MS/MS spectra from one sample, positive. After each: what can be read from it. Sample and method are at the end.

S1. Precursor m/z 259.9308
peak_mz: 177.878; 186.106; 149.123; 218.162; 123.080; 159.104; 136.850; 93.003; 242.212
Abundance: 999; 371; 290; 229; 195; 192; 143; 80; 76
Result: Not annotated.

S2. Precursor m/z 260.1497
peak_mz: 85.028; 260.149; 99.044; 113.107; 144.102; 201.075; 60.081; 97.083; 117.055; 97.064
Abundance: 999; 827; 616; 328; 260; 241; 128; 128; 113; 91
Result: Fragments: 144.102 C7H14NO2+, 99.044 C5H7O2+, 85.028 C4H5O2+. [M+H]+ of CAR 5:1;O, C12H21NO5 (rule-based lipid annotation).

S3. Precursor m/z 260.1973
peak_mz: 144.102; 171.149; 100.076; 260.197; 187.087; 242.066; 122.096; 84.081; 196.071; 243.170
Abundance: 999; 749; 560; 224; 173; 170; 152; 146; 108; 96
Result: C12H26N3O3+; most likely C12H25N3O3 as [M+H]+. No structure assigned. Likely class: Carboxylic acids and derivatives.
Ranked candidates for C12H25N3O3 [M+H]+: CC(=O)NCCCNCCCCNCCC(=O)O (in silico), p=0.22; none of these, p=0.78

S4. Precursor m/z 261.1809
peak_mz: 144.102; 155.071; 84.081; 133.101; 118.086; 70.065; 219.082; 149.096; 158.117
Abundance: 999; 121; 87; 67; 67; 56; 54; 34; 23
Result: Main product ions: 144.102 C7H14NO2+, 133.101 C10H13+, 84.081 C5H10N+. Ion formula C12H25N2O4+; adduct and structure open.

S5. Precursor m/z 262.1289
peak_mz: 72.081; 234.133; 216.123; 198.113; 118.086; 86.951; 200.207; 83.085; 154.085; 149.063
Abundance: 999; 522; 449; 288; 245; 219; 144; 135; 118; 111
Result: Peaks explained: 234.133 C10H20NO5+, 216.123 C10H18NO4+, 198.113 C10H16NO3+, 72.081 C4H10N+. Ion formula C11H20NO6+; adduct and structure open. Likely class: Carboxylic acids and derivatives.

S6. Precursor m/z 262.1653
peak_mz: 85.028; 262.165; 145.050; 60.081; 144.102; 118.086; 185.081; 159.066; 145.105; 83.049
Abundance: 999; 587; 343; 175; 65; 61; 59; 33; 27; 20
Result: Fragments: 145.050 C6H9O4+, 144.102 C7H14NO2+, 85.028 C4H5O2+, 60.081 C3H10N+. Level 3: CAR 5:0;O | C12H23NO5 | [M+H]+.

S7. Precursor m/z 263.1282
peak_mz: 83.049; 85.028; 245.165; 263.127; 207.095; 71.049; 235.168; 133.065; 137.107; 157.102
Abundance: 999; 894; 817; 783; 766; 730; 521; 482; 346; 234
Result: Fragment formulas: 133.065 C9H9O+, 85.028 C4H5O2+, 83.049 C5H7O+, 71.049 C4H7O+. Ion formula C15H19O4+; adduct and structure open.

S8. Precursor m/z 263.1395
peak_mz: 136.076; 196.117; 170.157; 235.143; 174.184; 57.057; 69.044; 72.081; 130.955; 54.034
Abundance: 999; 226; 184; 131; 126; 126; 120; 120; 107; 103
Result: Assigned ions: 136.076 C8H10NO+, 72.081 C4H10N+, 69.044 C3H5N2+, 54.034 C3H4N+. C14H19N2O3+; most likely C14H18N2O3 as [M+H]+. No structure assigned. Likely class: Carboxylic acids and derivatives.
Ranked candidates for C14H18N2O3 [M+H]+: Methohexital, C=CCC1(C(C)C#CCC)C(=O)NC(=O)N(C)C1=O, p=0.26; none of these, p=0.74

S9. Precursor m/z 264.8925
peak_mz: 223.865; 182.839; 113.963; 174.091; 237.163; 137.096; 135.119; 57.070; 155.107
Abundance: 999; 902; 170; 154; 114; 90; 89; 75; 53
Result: Not annotated.

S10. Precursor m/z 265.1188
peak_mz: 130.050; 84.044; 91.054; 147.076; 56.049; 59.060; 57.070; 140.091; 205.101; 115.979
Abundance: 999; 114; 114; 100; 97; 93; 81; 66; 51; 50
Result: Main product ions: 147.076 C5H11N2O3+, 130.050 C5H8NO3+, 91.054 C7H7+, 84.044 C4H6NO+, 56.049 C3H6N+. [M+H]+ of C13H16N2O4. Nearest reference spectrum Phenylacetylglutamine, NC(=O)CCC(NC(=O)Cc1ccccc1)C(=O)O; the fit is partial, so an isomer is as likely. Class: Organic acids and derivatives / Carboxylic acids and derivatives.

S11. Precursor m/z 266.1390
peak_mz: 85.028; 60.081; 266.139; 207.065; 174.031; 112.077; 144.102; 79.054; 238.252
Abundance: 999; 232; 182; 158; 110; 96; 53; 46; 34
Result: Peaks explained: 207.065 C11H11O4+, 144.102 C7H14NO2+, 112.077 C6H10NO+, 85.028 C4H5O2+, 79.054 C6H7+, 60.081 C3H10N+. Ion formula C14H20NO4+; adduct and structure open.

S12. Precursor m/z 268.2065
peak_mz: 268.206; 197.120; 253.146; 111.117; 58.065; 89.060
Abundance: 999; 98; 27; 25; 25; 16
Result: Main product ions: 111.117 C8H15+, 58.065 C3H8N+. Ion formula C19H26N+; adduct and structure open.
